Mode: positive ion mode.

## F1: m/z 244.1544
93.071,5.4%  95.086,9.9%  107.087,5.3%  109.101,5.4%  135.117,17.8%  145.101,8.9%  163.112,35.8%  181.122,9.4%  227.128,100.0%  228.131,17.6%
The ion is C12H22NO4+. (p = 1.00). Eluted at 202 s.
Peaks:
95.086: C7H11+ loss of C5H11NO4
109.101: C8H13+ loss of C4H9NO4
135.117: C10H15+ loss of C2H7NO4
145.101: C11H13+ loss of CH9NO4
163.112: C11H15O+ loss of CH7NO3
181.122: C11H17O2+ loss of CH5NO2
227.128: C12H19O4+ loss of NH3

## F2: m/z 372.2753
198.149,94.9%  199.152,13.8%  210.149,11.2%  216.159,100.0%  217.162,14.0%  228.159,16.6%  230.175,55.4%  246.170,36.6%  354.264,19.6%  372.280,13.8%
Level 4: C20H37NO5 | [M+H]+. Eluted at 204 s.
Peaks:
198.149: C11H20NO2+ loss of C9H18O3
210.149: C12H20NO2+ loss of C8H18O3
216.159: C11H22NO3+ loss of C9H16O2
228.159: C12H22NO3+ loss of C8H16O2
230.175: C12H24NO3+ loss of C8H14O2
246.170: C12H24NO4+ loss of C8H14O
354.264: C20H36NO4+ loss of H2O

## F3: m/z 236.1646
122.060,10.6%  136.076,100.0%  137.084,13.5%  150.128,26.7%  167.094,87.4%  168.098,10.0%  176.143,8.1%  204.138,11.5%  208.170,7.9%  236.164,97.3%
The ion is C14H22NO2+. (p = 0.99). Eluted at 205 s.
Peaks:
122.060: C7H8NO+ loss of C7H14O
136.076: C8H10NO+ loss of C6H12O
137.084: C8H11NO+•
150.128: C10H16N+ loss of C4H6O2
167.094: C9H13NO2+•
176.143: C12H18N+ loss of C2H4O2
204.138: C13H18NO+ loss of CH4O
208.170: C13H22NO+ loss of CO
236.164: C14H22NO2+ (precursor)

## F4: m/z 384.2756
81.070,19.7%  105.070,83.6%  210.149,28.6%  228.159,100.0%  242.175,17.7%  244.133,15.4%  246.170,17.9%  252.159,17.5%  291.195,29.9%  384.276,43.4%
The ion is C21H38NO5+. (p = 0.99). Eluted at 208 s.
Peaks:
81.070: C6H9+
105.070: C8H9+
210.149: C12H20NO2+ loss of C9H18O3
228.159: C12H22NO3+ loss of C9H16O2
242.175: C13H24NO3+ loss of C8H14O2
246.170: C12H24NO4+ loss of C9H14O
252.159: C14H22NO3+ loss of C7H16O2
291.195: C18H27O3+ loss of C3H11NO2
384.276: C21H38NO5+ (precursor)

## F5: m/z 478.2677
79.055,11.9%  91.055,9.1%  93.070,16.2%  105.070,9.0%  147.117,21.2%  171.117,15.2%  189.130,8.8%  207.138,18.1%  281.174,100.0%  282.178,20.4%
Ion C22H40NO10+, likely [M+NH4]+ of C22H36O10; structure open. (p = 0.97). Eluted at 209 s.
Peaks:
79.055: C6H7+
91.055: C7H7+
93.070: C7H9+
105.070: C8H9+
147.117: C11H15+
171.117: C13H15+
207.138: C13H19O2+
281.174: C16H25O4+ loss of C6H15NO6

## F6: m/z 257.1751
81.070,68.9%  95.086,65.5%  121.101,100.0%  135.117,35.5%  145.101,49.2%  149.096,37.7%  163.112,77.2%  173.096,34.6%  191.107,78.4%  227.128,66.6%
The ion is C14H25O4+. (p = 0.99). Eluted at 211 s.
Peaks:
81.070: C6H9+ loss of C8H16O4
95.086: C7H11+ loss of C7H14O4
135.117: C10H15+ loss of C4H10O4
145.101: C11H13+ loss of C3H12O4
163.112: C11H15O+ loss of C3H10O3
173.096: C12H13O+ loss of C2H12O3
191.107: C12H15O2+ loss of C2H10O2
227.128: C12H19O4+ loss of C2H6

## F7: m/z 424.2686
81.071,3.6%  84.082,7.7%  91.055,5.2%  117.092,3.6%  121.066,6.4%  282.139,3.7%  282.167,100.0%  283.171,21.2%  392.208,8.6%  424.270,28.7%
No confident match or formula. Eluted at 211 s.

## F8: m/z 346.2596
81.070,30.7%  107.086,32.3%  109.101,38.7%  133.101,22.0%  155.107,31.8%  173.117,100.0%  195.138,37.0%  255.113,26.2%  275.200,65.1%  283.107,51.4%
Ion C18H36NO5+, likely [M+NH4]+ of C18H32O5; structure open. Likely class: Fatty Acyls. (p = 0.96). Eluted at 214 s.
Peaks:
81.070: C6H9+
107.086: C8H11+
109.101: C8H13+
155.107: C9H15O2+ loss of C9H21NO3
173.117: C9H17O3+ loss of C9H19NO2
275.200: C18H27O2+ loss of H9NO3

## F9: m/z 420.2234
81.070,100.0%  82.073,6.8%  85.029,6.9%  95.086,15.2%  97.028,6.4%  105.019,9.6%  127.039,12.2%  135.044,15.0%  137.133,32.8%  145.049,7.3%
Ion C19H34NO9+, likely [M+NH4]+ of C19H30O9; structure open. (p = 0.97). Eluted at 214 s.
Structure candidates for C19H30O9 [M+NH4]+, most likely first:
C=CC(C)(CCC=C(C)C)OC1OC(COC(=O)CC(=O)O)C(O)C(O)C1O: 0.44
CC(C)=CCCC(C)=CCOC1OC(COC(=O)CC(=O)O)C(O)C(O)C1O: 0.33
other: 0.23
Peaks:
81.070: C6H9+
85.029: C4H5O2+
95.086: C7H11+
97.028: C5H5O2+
105.019: C3H5O4+
127.039: C6H7O3+
135.044: C8H7O2+
137.133: C10H17+
145.049: C6H9O4+

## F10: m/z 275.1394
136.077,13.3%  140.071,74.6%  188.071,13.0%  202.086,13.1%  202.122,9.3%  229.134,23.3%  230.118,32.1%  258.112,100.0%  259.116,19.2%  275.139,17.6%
The ion is C15H19N2O3+. (p = 0.98). Eluted at 219 s.
Peaks:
140.071: C7H10NO2+ loss of C8H9NO
188.071: C11H10NO2+ loss of C4H9NO
202.086: C12H12NO2+ loss of C3H7NO
202.122: C13H16NO+ loss of C2H3NO2
229.134: C14H17N2O+ loss of CH2O2
230.118: C14H16NO2+ loss of CH3NO
258.112: C15H16NO3+ loss of NH3
275.139: C15H19N2O3+ (precursor)

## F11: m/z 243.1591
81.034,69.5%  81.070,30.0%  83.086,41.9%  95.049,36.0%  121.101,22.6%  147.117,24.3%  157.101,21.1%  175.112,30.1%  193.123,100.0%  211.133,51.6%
Ion C13H23O4+, likely [M+H]+ of C13H22O4; structure open. (p = 0.96). Eluted at 219 s.
Peaks:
81.034: C5H5O+ loss of C8H18O3
81.070: C6H9+ loss of C7H14O4
83.086: C6H11+ loss of C7H12O4
95.049: C6H7O+ loss of C7H16O3
147.117: C11H15+ loss of C2H8O4
157.101: C12H13+ loss of CH10O4
175.112: C12H15O+ loss of CH8O3
193.123: C12H17O2+ loss of CH6O2
211.133: C12H19O3+ loss of CH4O

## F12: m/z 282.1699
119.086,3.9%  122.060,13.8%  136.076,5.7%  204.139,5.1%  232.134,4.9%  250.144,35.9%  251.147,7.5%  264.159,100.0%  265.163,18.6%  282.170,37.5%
The ion is C15H24NO4+. (p = 0.94). Eluted at 220 s.
Peaks:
122.060: C7H8NO+ loss of C8H16O3
136.076: C8H10NO+ loss of C7H14O3
204.139: C13H18NO+ loss of C2H6O3
232.134: C14H18NO2+ loss of CH6O2
250.144: C14H20NO3+ loss of CH4O
264.159: C15H22NO3+ loss of H2O
282.170: C15H24NO4+ (precursor)

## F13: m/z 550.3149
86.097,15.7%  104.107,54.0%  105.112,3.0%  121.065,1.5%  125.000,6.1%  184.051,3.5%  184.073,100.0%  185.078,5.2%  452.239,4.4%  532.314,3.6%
The ion is C26H49NO9P+. Likely class: Glycerophospholipids. (p = 0.93). Eluted at 224 s.
Peaks:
86.097: C5H12N+
104.107: C5H14NO+
125.000: C2H6O4P+
184.073: C5H15NO4P+
452.239: C20H39NO8P+ loss of C6H10O

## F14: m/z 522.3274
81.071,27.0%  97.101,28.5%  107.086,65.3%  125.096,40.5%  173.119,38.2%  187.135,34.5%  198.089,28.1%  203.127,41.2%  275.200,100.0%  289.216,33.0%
The ion is C25H48NO10+. (p = 0.93). Eluted at 226 s.
Peaks:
81.071: C6H9+
97.101: C7H13+
107.086: C8H11+
125.096: C8H13O+
173.119: C12H15N+•
187.135: C13H17N+•
198.089: C10H14O4+•
203.127: C10H19O4+
275.200: C18H27O2+

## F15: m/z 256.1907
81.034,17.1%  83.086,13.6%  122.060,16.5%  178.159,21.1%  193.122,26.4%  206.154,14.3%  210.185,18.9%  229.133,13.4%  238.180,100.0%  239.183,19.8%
Ion C14H26NO3+, likely [M+H]+ of C14H25NO3; structure open. (p = 0.88). Eluted at 227 s.
Peaks:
81.034: C5H5O+ loss of C9H21NO2
83.086: C6H11+ loss of C8H15NO3
122.060: C7H8NO+ loss of C7H18O2
178.159: C12H20N+ loss of C2H6O3
193.122: C12H17O2+ loss of C2H9NO
206.154: C13H20NO+ loss of CH6O2
210.185: C13H24NO+ loss of CH2O2
238.180: C14H24NO2+ loss of H2O

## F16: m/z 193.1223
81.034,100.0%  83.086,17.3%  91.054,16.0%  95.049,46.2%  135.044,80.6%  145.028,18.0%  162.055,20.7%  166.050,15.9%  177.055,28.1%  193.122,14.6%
The ion is C12H17O2+. May be an in-source fragment. (p = 0.98). Eluted at 227 s.
Peaks:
81.034: C5H5O+ loss of C7H12O
83.086: C6H11+ loss of C6H6O2
91.054: C7H7+ loss of C5H10O2
95.049: C6H7O+ loss of C6H10O
135.044: C8H7O2+ loss of C4H10
193.122: C12H17O2+ (precursor)

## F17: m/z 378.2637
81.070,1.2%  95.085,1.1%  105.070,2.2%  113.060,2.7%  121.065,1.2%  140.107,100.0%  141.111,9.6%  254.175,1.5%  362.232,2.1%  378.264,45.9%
The ion is C22H36NO4+. (p = 0.99). Eluted at 227 s.
Peaks:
140.107: C8H14NO+
378.264: C22H36NO4+ (precursor)

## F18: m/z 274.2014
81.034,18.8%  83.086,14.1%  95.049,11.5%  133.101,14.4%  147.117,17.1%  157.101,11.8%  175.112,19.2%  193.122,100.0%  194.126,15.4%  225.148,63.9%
Ion C14H28NO4+, likely [M+NH4]+ of C14H24O4; structure open. (p = 0.98). Eluted at 228 s.
Structure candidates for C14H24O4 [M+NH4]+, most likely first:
methyl 7-(2-methoxy-5-oxocyclopentyl)heptanoate, COC(=O)CCCCCCC1C(=O)CCC1OC: 0.21
dimethyl (E)-dodec-2-enedioate, COC(=O)C=CCCCCCCCCC(=O)OC: 0.09
other: 0.70
Peaks:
81.034: C5H5O+ loss of C9H23NO3
83.086: C6H11+ loss of C8H17NO4
95.049: C6H7O+ loss of C8H21NO3
147.117: C11H15+ loss of C3H13NO4
157.101: C12H13+ loss of C2H15NO4
175.112: C12H15O+ loss of C2H13NO3
193.122: C12H17O2+ loss of C2H11NO2
225.148: C13H21O3+ loss of CH7NO

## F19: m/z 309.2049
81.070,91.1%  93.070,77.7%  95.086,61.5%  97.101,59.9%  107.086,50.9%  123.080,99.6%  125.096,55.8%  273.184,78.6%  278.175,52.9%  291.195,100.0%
The ion is C18H29O4+. (p = 0.93). Eluted at 228 s.
Peaks:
81.070: C6H9+
93.070: C7H9+
95.086: C7H11+
97.101: C7H13+
107.086: C8H11+
123.080: C8H11O+ loss of C10H18O3
125.096: C8H13O+ loss of C10H16O3
273.184: C18H25O2+ loss of 2 H2O
291.195: C18H27O3+ loss of H2O

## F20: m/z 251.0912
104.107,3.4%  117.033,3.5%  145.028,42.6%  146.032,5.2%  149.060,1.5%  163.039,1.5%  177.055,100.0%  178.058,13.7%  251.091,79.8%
The ion is C13H15O5+. Likely class: Cinnamic acids and derivatives. (p = 1.00). Eluted at 228 s.
Peaks:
145.028: C9H5O2+ loss of C4H10O3
177.055: C10H9O3+ loss of C3H6O2
251.091: C13H15O5+ (precursor)

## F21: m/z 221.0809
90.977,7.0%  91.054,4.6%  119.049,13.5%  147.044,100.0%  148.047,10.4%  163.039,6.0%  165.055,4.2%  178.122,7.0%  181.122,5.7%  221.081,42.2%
The ion is C12H13O4+. (p = 1.00). Eluted at 229 s.
Peaks:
91.054: C7H7+ loss of C5H6O4
119.049: C8H7O+ loss of C4H6O3
147.044: C9H7O2+ loss of C3H6O2
163.039: C9H7O3+ loss of C3H6O
165.055: C9H9O3+ loss of C3H4O
221.081: C12H13O4+ (precursor)

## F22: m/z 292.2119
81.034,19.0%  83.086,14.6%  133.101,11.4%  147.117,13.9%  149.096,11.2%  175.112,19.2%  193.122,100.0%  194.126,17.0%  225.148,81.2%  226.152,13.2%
The ion is C14H30NO5+. Another ion of the same compound would help confirm this. (p = 0.90). Eluted at 229 s.
Peaks:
81.034: C5H5O+
83.086: C6H11+
147.117: C11H15+ loss of C3H15NO5
149.096: C10H13O+ loss of C4H17NO4
175.112: C12H15O+ loss of C2H15NO4
193.122: C12H17O2+ loss of C2H13NO3
225.148: C13H21O3+ loss of CH9NO2

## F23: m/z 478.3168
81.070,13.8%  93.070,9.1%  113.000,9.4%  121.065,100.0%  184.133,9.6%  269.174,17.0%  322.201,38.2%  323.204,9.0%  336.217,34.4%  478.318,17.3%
Tentative composition C27H44NO6+. (p = 0.83). Eluted at 230 s.
Peaks:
81.070: C6H9+
93.070: C7H9+
121.065: C8H9O+
184.133: C10H18NO2+
269.174: C15H25O4+
322.201: C18H28NO4+ loss of C9H16O2
336.217: C19H30NO4+ loss of C8H14O2
478.318: C27H44NO6+ (precursor)

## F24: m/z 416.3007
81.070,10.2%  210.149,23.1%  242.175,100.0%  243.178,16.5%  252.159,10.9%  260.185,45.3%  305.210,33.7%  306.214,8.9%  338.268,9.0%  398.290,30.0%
Ion C22H42NO6+, likely [M+H]+ of C22H41NO6; structure open. (p = 0.77). Eluted at 238 s.
Peaks:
81.070: C6H9+
210.149: C12H20NO2+
242.175: C13H24NO3+ loss of C9H18O3
260.185: C13H26NO4+ loss of C9H16O2
305.210: C19H29O3+ loss of C3H13NO3
338.268: C20H36NO3+ loss of C2H6O3
398.290: C22H40NO5+ loss of H2O

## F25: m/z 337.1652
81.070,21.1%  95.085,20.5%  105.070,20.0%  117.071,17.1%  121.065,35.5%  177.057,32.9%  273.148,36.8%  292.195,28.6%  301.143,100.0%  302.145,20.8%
Ion C18H25O6+, likely [M+H]+ of C18H24O6; structure open. (p = 0.93). Eluted at 242 s.
Peaks:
81.070: C6H9+
95.085: C7H11+
105.070: C8H9+
121.065: C8H9O+
273.148: C17H21O3+ loss of CH2O2 + H2O
301.143: C18H21O4+ loss of 2 H2O

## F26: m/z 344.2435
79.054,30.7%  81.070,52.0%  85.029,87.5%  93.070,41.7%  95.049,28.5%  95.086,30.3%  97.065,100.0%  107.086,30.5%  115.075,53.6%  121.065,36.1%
Ion C18H34NO5+, likely [M+NH4]+ of C18H30O5; structure open. (p = 0.97). Eluted at 242 s.
Peaks:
79.054: C6H7+
81.070: C6H9+
85.029: C4H5O2+
93.070: C7H9+
95.049: C6H7O+
95.086: C7H11+
97.065: C6H9O+
107.086: C8H11+
115.075: C6H11O2+
121.065: C8H9O+

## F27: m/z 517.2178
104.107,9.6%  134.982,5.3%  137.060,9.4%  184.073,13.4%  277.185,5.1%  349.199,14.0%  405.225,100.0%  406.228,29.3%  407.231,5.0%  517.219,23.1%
No confident match or formula. Eluted at 245 s.

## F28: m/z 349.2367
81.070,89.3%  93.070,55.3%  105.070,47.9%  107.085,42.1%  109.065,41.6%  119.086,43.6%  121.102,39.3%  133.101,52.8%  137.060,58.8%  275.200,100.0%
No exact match. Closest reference: FA 18:2;O3 ([M+H-2H2O]+ 293.2111), shifted by +56.0262 (+C3H4O). That gives C21H33O4+. The scaffold is a hypothesis. Eluted at 247 s.
Peaks:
81.070: C6H9+
93.070: C7H9+
105.070: C8H9+
107.085: C8H11+
109.065: C7H9O+
119.086: C9H11+
275.200: C18H27O2+ loss of C3H6O2

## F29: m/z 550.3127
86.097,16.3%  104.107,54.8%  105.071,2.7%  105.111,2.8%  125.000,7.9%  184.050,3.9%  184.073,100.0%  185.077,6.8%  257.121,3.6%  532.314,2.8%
The ion is C26H49NO9P+. Likely class: Glycerophospholipids. (p = 0.93). Eluted at 251 s.
Peaks:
86.097: C5H12N+
104.107: C5H14NO+
125.000: C2H6O4P+
184.073: C5H15NO4P+

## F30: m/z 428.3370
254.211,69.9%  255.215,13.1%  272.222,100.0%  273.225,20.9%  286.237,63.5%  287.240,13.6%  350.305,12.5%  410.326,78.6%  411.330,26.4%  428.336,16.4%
Tentative composition C24H46NO5+. (p = 0.88). Eluted at 252 s.
Peaks:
254.211: C15H28NO2+ loss of C9H18O3
272.222: C15H30NO3+ loss of C9H16O2
286.237: C16H32NO3+ loss of C8H14O2
350.305: C22H40NO2+ loss of C2H6O3
410.326: C24H44NO4+ loss of H2O
428.336: C24H46NO5+ (precursor)

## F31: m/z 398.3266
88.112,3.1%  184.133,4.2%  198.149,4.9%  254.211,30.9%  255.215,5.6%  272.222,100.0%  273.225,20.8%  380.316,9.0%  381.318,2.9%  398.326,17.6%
Tentative composition C23H44NO4+. (p = 0.86). Eluted at 252 s.
Peaks:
184.133: C10H18NO2+
198.149: C11H20NO2+
254.211: C15H28NO2+ loss of C8H16O2
272.222: C15H30NO3+ loss of C8H14O
380.316: C23H42NO3+ loss of H2O
398.326: C23H44NO4+ (precursor)

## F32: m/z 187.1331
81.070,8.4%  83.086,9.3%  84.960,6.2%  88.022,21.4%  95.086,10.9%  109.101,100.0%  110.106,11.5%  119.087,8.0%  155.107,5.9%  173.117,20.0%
Ion C10H19O3+, likely [M+H]+ of C10H18O3; structure open. (p = 0.94). Eluted at 253 s.
Structure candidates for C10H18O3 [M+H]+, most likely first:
Methyl 9-oxononanoate, COC(=O)CCCCCCCC=O: 0.29
other: 0.71
Peaks:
81.070: C6H9+ loss of C4H10O3
83.086: C6H11+ loss of C4H8O3
95.086: C7H11+ loss of C3H8O3
109.101: C8H13+ loss of C2H6O3
155.107: C9H15O2+ loss of CH4O
173.117: C9H17O3+ loss of CH2

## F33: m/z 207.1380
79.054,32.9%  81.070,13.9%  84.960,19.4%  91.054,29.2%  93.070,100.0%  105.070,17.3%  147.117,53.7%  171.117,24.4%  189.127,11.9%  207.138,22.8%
The ion is C13H19O2+. (p = 1.00). Eluted at 254 s.
Peaks:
79.054: C6H7+ loss of C7H12O2
81.070: C6H9+ loss of C7H10O2
91.054: C7H7+ loss of C6H12O2
93.070: C7H9+ loss of C6H10O2
105.070: C8H9+ loss of C5H10O2
147.117: C11H15+ loss of C2H4O2
171.117: C13H15+ loss of 2 H2O
189.127: C13H17O+ loss of H2O
207.138: C13H19O2+ (precursor)

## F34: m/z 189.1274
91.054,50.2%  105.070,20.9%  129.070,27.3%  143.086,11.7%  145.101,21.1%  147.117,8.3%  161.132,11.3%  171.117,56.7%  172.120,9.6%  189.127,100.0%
The ion is C13H17O+. (p = 1.00). Eluted at 256 s.
Peaks:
91.054: C7H7+ loss of C6H10O
105.070: C8H9+ loss of C5H8O
129.070: C10H9+ loss of C3H8O
143.086: C11H11+ loss of C2H6O
145.101: C11H13+ loss of C2H4O
147.117: C11H15+ loss of C2H2O
161.132: C12H17+ loss of CO
171.117: C13H15+ loss of H2O
189.127: C13H17O+ (precursor)

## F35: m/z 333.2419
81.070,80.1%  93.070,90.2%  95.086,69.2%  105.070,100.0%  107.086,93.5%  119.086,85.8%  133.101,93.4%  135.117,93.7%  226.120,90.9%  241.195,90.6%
Level 3: related to FA 18:4 ethyl ester, with +CO (+27.9949 Da). So [M+H]+ of C21H32O3. Treat the relationship as a lead only. Eluted at 257 s.
Peaks:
81.070: C6H9+
93.070: C7H9+
95.086: C7H11+
105.070: C8H9+
107.086: C8H11+
119.086: C9H11+
135.117: C10H15+ loss of C11H18O3
241.195: C18H25+ loss of C3H8O3

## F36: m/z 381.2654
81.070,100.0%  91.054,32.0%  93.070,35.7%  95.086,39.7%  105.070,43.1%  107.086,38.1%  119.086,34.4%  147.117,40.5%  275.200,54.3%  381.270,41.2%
The ion is C22H37O5+. (p = 1.00). Eluted at 262 s.
Peaks:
81.070: C6H9+
91.054: C7H7+
93.070: C7H9+
95.086: C7H11+
105.070: C8H9+
107.086: C8H11+
119.086: C9H11+
147.117: C11H15+
275.200: C18H27O2+ loss of C4H10O3

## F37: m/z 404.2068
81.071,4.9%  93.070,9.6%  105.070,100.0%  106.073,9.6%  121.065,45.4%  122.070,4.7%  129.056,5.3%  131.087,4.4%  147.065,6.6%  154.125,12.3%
Ion C22H30NO6+, likely [M+NH4]+ of C22H26O6; structure open. (p = 0.93). Eluted at 267 s.
Structure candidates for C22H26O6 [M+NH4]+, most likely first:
Cc1ccc(C2OC3COC(c4ccc(C)cc4)OC3C(C(O)CO)O2)cc1: 0.47
Cc1ccc(C2OCC(C(O)C(O)C3COC(c4ccc(C)cc4)O3)O2)cc1: 0.09
Cc1ccccc1C1OC2COC(c3ccccc3C)OC2C(C(O)CO)O1: 0.04
Cc1ccc(C2OCC(C3OC(c4ccc(C)cc4)OC3C(O)CO)O2)cc1: 0.03
other: 0.37
Peaks:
81.071: C6H9+
93.070: C7H9+
105.070: C8H9+
121.065: C8H9O+
147.065: C6H11O4+

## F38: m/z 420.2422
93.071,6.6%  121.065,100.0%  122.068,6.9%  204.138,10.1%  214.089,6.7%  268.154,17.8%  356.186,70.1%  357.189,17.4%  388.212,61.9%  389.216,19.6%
Unknown. Eluted at 267 s.

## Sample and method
Species: Zea mays with Bacillus subtilis
Acquired on: Q-Exactive
Preparation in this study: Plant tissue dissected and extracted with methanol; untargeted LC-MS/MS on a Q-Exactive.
Treatment: Bacillus subtilis inoculation
Extract: methanol
Material: corn plant tissue
Title: Corn-Bacillus Interaction V
MassIVE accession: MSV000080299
